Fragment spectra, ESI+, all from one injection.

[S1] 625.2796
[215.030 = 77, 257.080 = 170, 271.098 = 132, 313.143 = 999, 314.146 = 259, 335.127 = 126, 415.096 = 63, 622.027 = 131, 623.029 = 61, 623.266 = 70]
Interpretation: Fragment formulas: 313.143 C19H21O4+, 257.080 C15H13O4+. Composition C38H41O8+; not identified further. (p = 0.95). Elutes at 6.8 min.

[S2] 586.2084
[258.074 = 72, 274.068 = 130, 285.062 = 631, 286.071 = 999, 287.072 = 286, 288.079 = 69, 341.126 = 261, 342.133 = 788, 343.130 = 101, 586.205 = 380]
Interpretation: Fragment formulas: 343.130 C23H19O3+, 342.133 C19H20NO5+, 286.071 C15H12NO5+. C33H32NO9+; most likely C33H31NO9 as [M+H]+. No structure assigned. Class: Quinolines and derivatives. (p = 0.94). Elutes at 6.8 min.

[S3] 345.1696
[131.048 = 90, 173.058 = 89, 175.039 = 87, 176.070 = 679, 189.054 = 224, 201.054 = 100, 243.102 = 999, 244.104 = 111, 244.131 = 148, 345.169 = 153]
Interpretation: Main product ions: 243.102 C15H15O3+, 201.054 C12H9O3+, 189.054 C11H9O3+, 175.039 C10H7O3+, 173.058 C11H9O2+, 131.048 C9H7O+. C20H25O5+; most likely C20H24O5 as [M+H]+. No structure assigned. Class: Coumarins and derivatives. (p = 0.95). Elutes at 7.2 min.
Ranked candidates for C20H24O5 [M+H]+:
  7% C=C(C)C(COC(=O)CC(C)C)c1c(OC)ccc2ccc(=O)oc12
  5% COc1ccc2ccc(=O)oc2c1CC=C(C)COC(=O)CC(C)C
  88% not listed

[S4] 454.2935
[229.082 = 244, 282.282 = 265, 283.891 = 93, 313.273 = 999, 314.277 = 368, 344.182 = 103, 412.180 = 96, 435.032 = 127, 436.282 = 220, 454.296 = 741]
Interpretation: Assigned ions: 436.282 C21H43NO6P+, 344.182 C13H31NO7P+, 313.273 C19H37O3+, 229.082 C7H18O6P+. Level 3: LPE 16:0 | C21H44NO7P | [M+H]+. Elutes at 7.2 min.

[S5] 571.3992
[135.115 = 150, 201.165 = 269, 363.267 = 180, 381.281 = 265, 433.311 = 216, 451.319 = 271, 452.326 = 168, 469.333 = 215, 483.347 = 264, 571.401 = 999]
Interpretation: Composition C35H55O6+; not identified further. (p = 0.99). Elutes at 7.3 min.

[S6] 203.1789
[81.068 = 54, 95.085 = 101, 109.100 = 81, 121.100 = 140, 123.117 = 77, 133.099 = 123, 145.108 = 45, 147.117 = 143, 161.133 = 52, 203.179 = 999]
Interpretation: Assigned ions: 147.117 C11H15+, 121.100 C9H13+, 95.085 C7H11+. Composition C15H23+; not identified further. (p = 1.00). Elutes at 7.5 min.

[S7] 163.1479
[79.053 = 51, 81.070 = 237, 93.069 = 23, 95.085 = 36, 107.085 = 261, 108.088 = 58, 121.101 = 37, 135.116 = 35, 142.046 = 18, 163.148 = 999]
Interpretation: Main product ions: 107.085 C8H11+, 81.070 C6H9+, 79.053 C6H7+. Composition C12H19+; not identified further. (p = 1.00). Elutes at 7.5 min.

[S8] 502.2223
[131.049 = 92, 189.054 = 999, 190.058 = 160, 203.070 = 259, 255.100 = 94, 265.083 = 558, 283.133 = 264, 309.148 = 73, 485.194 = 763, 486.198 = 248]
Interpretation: Assigned ions: 485.194 C30H29O6+, 189.054 C11H9O3+. C30H32NO6+; most likely C30H28O6 as [M+NH4]+. No structure assigned. (p = 0.99). Elutes at 7.8 min.

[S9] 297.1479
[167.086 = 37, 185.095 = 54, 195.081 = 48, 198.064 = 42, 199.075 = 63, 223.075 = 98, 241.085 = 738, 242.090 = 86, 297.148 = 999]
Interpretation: Fragments: 241.085 C15H13O3+, 223.075 C15H11O2+. Composition C19H21O3+; not identified further. (p = 1.00). Elutes at 7.9 min.
Ranked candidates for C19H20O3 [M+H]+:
  34% CC(C)=CCc1c2c(cc3ccc(=O)oc13)C=CC(C)(C)O2
  10% CC(C)=CCc1cc2cc3c(cc2oc1=O)OC(C)(C)C=C3
  56% not listed

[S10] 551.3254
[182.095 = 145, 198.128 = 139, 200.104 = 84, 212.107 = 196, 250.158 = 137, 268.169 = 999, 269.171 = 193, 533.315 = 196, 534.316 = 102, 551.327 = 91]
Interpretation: No annotation. Elutes at 7.9 min.

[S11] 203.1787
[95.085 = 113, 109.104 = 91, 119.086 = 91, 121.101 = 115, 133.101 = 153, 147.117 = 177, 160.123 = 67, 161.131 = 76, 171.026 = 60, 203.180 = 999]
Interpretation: Assigned ions: 161.131 C12H17+, 147.117 C11H15+, 133.101 C10H13+, 121.101 C9H13+, 119.086 C9H11+, 95.085 C7H11+. Composition C15H23+; not identified further. (p = 1.00). Elutes at 7.9 min.

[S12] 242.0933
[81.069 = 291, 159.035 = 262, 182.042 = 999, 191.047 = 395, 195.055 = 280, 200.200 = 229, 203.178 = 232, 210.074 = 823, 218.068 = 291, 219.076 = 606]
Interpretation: No annotation. Elutes at 8.3 min.

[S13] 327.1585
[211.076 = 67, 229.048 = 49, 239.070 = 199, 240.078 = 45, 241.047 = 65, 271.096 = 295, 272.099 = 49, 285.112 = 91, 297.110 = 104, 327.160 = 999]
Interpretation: Fragment formulas: 297.110 C18H17O4+, 285.112 C17H17O4+, 271.096 C16H15O4+, 239.070 C15H11O3+. Composition C20H23O4+; not identified further. (p = 0.91). Elutes at 8.6 min.

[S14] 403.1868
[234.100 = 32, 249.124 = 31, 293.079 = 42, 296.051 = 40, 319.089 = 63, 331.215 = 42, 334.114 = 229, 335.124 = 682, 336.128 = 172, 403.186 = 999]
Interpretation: C24H28NaO4+; most likely C24H28O4 as [M+Na]+. No structure assigned. (p = 0.91). Elutes at 9.4 min.
Ranked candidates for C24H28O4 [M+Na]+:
  25% Ponfolin, C=CC(C)(C)Oc1c2c(c(C(C)(C)C=C)c3oc(=O)ccc13)OC(C)(C)C=C2
  4% Clausarin, C=CC(C)(C)c1cc2c(O)c3c(c(C(C)(C)C=C)c2oc1=O)OC(C)(C)C=C3
  71% not listed

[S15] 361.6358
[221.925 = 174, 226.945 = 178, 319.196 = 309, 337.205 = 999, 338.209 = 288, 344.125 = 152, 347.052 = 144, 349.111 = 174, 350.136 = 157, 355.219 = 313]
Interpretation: Not annotated. Elutes at 9.6 min.

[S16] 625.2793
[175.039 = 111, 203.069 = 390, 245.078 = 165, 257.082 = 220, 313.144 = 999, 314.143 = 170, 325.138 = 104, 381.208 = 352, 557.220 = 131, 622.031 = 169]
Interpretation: Peaks explained: 381.208 C24H29O4+, 313.144 C19H21O4+, 257.082 C15H13O4+, 245.078 C14H13O4+, 203.069 C12H11O3+, 175.039 C10H7O3+. Composition C38H41O8+; not identified further. Class: Coumarins and derivatives. (p = 1.00). Elutes at 9.6 min.

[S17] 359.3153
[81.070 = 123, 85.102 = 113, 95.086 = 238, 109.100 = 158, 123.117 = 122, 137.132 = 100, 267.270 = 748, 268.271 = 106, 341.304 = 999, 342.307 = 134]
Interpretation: Main product ions: 341.304 C21H41O3+, 95.086 C7H11+. Composition C21H43O4+; not identified further. Class: Glycerolipids. (p = 1.00). Elutes at 10.4 min.

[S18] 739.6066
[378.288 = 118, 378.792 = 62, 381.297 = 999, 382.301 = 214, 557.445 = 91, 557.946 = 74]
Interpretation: Composition C42H84NaO8+; not identified further. (p = 0.97). Elutes at 10.4 min.

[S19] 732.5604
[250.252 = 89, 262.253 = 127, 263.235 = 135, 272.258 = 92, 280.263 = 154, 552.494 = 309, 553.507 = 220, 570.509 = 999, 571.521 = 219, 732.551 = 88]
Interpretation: Assigned ions: 570.509 C34H68NO5+, 552.494 C34H66NO4+, 280.263 C18H34NO+, 263.235 C18H31O+. C40H78NO10+; most likely C40H77NO10 as [M+H]+. No structure assigned. (p = 0.93). Elutes at 11.2 min.

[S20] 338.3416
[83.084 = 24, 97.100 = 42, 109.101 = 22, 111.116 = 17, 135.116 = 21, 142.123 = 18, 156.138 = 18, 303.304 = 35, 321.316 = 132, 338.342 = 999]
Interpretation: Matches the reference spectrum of FA 22:1 amide: C22H43NO, ion [M+H]+. Elutes at 11.4 min.

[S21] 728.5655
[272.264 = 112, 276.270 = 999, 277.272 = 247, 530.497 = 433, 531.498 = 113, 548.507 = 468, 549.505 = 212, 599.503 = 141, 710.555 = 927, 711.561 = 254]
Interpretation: Main product ions: 710.555 C41H76NO8+, 599.503 C39H67O4+, 549.505 C39H65O+, 276.270 C19H34N+. Lipid HexCer 35:2;O3 (C41H77NO9, [M+H]+); chains and positions are not fixed. (p = 0.94). Elutes at 12.0 min.

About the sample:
Source: Citrus sinensis
Mass spectrometer: maXis 4G
Preparation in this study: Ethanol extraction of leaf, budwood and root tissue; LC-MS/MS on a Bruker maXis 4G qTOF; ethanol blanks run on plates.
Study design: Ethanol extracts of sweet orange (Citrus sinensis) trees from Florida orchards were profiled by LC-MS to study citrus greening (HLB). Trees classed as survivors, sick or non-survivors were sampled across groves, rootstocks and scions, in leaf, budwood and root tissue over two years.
Genotype: rootstock Swingle
Material: Roots
Extract: ethanol
Health: Sick
Disease rating: 3
Strain: Hamlin scion
Setting: orchard grove
Dataset: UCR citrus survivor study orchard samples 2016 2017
